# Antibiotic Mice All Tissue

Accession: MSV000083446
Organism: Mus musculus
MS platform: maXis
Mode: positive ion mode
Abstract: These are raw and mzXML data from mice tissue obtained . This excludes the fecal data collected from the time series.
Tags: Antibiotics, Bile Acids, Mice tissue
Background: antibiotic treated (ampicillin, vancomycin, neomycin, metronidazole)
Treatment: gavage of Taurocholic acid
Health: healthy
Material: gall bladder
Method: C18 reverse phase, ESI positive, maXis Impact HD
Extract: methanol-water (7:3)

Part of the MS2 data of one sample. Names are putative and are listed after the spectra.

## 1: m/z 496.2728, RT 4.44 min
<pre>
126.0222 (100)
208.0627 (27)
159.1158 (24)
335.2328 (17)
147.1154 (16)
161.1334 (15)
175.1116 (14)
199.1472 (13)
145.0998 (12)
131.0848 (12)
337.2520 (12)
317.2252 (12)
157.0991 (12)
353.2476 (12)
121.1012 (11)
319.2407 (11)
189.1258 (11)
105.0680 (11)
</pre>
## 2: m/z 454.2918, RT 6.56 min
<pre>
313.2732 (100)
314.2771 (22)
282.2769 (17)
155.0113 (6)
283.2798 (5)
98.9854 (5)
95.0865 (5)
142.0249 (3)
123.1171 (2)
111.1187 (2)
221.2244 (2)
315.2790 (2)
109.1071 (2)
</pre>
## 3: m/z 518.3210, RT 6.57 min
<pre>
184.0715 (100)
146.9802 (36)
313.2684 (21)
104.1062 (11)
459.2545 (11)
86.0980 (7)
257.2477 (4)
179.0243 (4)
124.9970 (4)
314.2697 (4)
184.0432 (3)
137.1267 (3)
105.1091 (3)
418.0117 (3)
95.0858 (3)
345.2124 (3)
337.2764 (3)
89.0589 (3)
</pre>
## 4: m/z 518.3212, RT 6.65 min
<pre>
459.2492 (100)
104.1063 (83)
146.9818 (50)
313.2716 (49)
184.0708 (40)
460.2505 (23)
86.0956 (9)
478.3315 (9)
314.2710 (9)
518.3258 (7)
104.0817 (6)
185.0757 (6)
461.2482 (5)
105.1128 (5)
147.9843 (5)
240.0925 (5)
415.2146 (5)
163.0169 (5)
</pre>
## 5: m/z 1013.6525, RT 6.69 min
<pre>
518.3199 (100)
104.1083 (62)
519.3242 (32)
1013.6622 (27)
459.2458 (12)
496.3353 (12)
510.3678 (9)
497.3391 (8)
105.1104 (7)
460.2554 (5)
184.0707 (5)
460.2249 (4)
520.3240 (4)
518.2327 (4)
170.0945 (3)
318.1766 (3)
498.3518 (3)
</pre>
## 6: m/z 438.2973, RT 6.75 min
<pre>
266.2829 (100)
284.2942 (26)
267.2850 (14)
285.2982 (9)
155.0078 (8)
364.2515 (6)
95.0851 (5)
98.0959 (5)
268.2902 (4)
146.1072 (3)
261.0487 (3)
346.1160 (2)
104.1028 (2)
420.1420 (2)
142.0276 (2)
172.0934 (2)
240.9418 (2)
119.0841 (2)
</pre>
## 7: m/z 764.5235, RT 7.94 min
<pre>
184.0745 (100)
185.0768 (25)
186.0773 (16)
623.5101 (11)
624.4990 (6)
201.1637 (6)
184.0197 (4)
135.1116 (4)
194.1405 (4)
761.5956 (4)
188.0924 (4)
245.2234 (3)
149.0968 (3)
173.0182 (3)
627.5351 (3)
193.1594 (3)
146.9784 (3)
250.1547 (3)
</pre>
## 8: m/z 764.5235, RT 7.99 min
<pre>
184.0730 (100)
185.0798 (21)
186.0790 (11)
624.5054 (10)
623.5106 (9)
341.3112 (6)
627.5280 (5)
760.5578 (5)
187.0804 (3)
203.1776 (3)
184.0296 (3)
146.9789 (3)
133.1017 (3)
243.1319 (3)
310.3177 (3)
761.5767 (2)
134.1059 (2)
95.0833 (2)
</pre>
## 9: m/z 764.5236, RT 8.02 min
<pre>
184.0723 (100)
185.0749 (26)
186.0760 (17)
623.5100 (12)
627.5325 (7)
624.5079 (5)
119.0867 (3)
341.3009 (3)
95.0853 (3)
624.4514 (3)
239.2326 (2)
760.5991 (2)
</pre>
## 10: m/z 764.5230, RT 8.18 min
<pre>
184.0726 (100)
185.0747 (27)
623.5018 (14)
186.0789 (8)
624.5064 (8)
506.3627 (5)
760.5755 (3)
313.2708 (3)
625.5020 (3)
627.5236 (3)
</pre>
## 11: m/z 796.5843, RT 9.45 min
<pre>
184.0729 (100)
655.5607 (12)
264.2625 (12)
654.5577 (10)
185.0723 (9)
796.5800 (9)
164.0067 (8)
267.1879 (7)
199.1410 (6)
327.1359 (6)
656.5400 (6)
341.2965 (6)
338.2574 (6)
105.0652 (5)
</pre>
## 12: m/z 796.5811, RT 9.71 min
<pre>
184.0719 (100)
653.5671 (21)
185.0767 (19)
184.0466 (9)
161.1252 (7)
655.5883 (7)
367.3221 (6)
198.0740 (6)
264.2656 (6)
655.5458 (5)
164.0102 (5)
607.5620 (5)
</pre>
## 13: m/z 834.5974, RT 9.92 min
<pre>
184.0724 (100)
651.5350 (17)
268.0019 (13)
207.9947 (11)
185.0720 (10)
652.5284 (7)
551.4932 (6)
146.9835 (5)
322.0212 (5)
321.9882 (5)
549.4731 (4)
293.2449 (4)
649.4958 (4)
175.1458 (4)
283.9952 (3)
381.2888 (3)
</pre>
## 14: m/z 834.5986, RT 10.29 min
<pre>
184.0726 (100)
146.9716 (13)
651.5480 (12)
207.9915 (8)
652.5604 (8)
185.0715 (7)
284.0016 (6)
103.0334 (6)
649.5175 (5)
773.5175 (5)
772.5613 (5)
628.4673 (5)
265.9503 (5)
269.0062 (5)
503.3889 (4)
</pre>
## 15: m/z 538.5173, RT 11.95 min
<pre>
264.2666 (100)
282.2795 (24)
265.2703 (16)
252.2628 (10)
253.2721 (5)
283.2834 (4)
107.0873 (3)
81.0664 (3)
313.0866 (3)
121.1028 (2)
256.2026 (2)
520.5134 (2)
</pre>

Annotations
1 (496.2728): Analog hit: (((3a,4b,7a)-3,4,7-trihydroxy-24-oxocholan-24-yl)amino)ethanesulfonic acid | CC(CCC(=O)NCCS(=O)(=O)O)C1CCC2C3C(O)CC4C(O)C(O)CCC4(C)C3CCC12C | [M+H-2H2O]+ | delta +15.9949 | +O. That gives C26H42NO6S+. The link is tentative.
2 (454.2918): LPE 16:0, C21H44NO7P, [M+H]+; lysophosphatidylethanolamine by its class-specific fragments.
3 (518.3210): The ion is C24H50NNaO7P+.
4 (518.3212): Tentative: LPC 16:0 (C24H50NO7P, [M+Na]+). Branching and the place of the chain on the backbone are not determined. Co-elutes with 5, which gives this ion as a fragment: possibly formed in the source.
5 (1013.6525): The ion is C48H100N2NaO14P2+.
6 (438.2973): C21H45NO6P+; most likely C21H44NO6P as [M+H]+. No structure assigned.
7 (764.5235): The ion is C43H75NO8P+.
8 (764.5235): Fragments: 627.5280 C41H71O4+, 623.5106 C38H72O4P+, 185.0798 C9H13O4+. The ion is C43H75NO8P+.
9 (764.5236): The ion is C43H75NO8P+.
10 (764.5230): The ion is C43H75NO8P+. Likely class: Glycerophospholipids.
11 (796.5843): The ion is C45H83NO8P+. Likely class: Glycerophospholipids.
12 (796.5811): Assigned ions: 264.2656 C18H34N+, 198.0740 C9H12NO4+. The ion is C45H83NO8P+.
13 (834.5974): C48H85NO8P+; most likely C48H84NO8P as [M+H]+. No structure assigned. Likely class: Glycerophospholipids.
14 (834.5986): Lipid: PC 40:6 (C48H84NO8P, [M+H]+).
15 (538.5173): Fragments are those of a ceramide. Mass fits Cer 18:1;O2/16:0, C34H67NO3, as [M+H]+.
